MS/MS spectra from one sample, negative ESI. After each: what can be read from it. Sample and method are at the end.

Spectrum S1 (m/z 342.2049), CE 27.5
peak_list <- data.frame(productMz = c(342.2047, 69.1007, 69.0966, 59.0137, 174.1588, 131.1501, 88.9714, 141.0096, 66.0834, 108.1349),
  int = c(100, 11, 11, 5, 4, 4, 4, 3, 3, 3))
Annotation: Unassigned.

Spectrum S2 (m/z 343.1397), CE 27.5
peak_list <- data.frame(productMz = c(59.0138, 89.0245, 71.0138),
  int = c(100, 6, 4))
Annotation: C16H23O8-; most likely C16H24O8 as [M-H]-. No structure assigned. (p = 0.91).
Peak formulas, by exact mass: 89.0245 C3H5O3-; 59.0138 C2H3O2-

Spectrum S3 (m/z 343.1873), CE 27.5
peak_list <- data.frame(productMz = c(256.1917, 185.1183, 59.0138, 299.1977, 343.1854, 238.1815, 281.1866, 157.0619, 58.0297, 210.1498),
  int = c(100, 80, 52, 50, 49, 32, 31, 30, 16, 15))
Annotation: Best ion formula, uncertain: C16H27N2O6-. (p = 0.73).
Peak formulas, by exact mass: 343.1854 C16H27N2O6- precursor; 299.1977 C15H27N2O4- loss of CO2; 281.1866 C15H25N2O3- loss of CH2O3; 256.1917 C14H26NO3- loss of C2HNO3; 238.1815 C14H24NO2-; 210.1498 C12H20NO2-; 185.1183 C10H17O3-; 157.0619 C6H9N2O3-; 59.0138 C2H3O2-; 58.0297 C2H4NO-

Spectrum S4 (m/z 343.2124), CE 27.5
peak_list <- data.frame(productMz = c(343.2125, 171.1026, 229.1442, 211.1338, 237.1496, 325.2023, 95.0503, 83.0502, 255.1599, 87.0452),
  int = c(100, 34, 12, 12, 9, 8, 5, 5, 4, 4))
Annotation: Composition C18H31O6-; not identified further. Class: Fatty Acyls. (p = 1.00).
Peak formulas, by exact mass: 343.2125 C18H31O6- precursor; 325.2023 C18H29O5- loss of H2O; 255.1599 C14H23O4- loss of C4H8O2; 237.1496 C14H21O3-; 229.1442 C12H21O4-; 211.1338 C12H19O3-; 171.1026 C9H15O3-; 95.0503 C6H7O-; 87.0452 C4H7O2-; 83.0502 C5H7O-

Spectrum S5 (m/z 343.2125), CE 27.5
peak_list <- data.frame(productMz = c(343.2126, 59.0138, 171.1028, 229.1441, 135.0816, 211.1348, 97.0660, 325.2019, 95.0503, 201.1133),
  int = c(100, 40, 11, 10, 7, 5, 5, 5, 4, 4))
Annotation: Composition C18H31O6-; not identified further. (p = 1.00).
Peak formulas, by exact mass: 343.2126 C18H31O6- precursor; 325.2019 C18H29O5- loss of H2O; 229.1441 C12H21O4-; 211.1348 C12H19O3-; 201.1133 C10H17O4-; 171.1028 C9H15O3-; 135.0816 C9H11O-; 97.0660 C6H9O-; 95.0503 C6H7O-; 59.0138 C2H3O2-

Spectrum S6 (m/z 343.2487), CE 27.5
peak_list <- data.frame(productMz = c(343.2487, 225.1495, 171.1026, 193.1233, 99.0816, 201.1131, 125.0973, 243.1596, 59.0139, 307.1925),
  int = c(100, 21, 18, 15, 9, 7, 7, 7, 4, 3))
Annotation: C19H35O5-; most likely C19H36O5 as [M-H]-. No structure assigned. (p = 0.97).
Peak formulas, by exact mass: 343.2487 C19H35O5- precursor; 243.1596 C13H23O4-; 225.1495 C13H21O3-; 201.1131 C10H17O4-; 171.1026 C9H15O3-; 125.0973 C8H13O-; 99.0816 C6H11O-; 59.0139 C2H3O2-
Candidates for C19H36O5 [M-H]-, with the chance of each: 30% 9,13-dihydroxy-12-methoxyoctadec-10-enoic acid, CCCCCC(O)C(C=CC(O)CCCCCCCC(=O)O)OC; 5% 9,13-dihydroxy-10-methoxyoctadec-11-enoic acid, CCCCCC(O)C=CC(OC)C(O)CCCCCCCC(=O)O; 4% 12,13-dihydroxy-11-methoxy-9-octadecenoic acid, CCCCCC(O)C(O)C(C=CCCCCCCCC(=O)O)OC; 61% something else

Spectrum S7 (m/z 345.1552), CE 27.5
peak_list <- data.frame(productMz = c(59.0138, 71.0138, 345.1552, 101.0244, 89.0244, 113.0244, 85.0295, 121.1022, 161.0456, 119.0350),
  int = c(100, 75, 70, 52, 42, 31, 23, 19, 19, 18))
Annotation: C16H25O8-; most likely C16H26O8 as [M-H]-. No structure assigned. (p = 0.99).
Peak formulas, by exact mass: 345.1552 C16H25O8- precursor; 161.0456 C6H9O5-; 121.1022 C9H13-; 119.0350 C4H7O4-; 113.0244 C5H5O3-; 101.0244 C4H5O3-; 89.0244 C3H5O3-; 85.0295 C4H5O2-; 71.0138 C3H3O2-; 59.0138 C2H3O2-

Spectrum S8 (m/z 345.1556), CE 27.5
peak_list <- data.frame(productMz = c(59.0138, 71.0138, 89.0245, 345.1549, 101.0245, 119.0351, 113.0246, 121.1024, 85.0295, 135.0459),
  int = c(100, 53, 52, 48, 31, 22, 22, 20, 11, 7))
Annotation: C16H25O8-; most likely C16H26O8 as [M-H]-. No structure assigned. (p = 0.98).
Peak formulas, by exact mass: 345.1549 C16H25O8- precursor; 135.0459 C8H7O2-; 121.1024 C9H13-; 119.0351 C4H7O4-; 113.0246 C5H5O3-; 101.0245 C4H5O3-; 89.0245 C3H5O3-; 85.0295 C4H5O2-; 71.0138 C3H3O2-; 59.0138 C2H3O2-

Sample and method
Organism listed for the study: Rostellularia procumbens
Mass spectrometer: Q Exactive
Project: Reference metabolome of Rostellularia procumbens, several tissues, redundant spectra removed
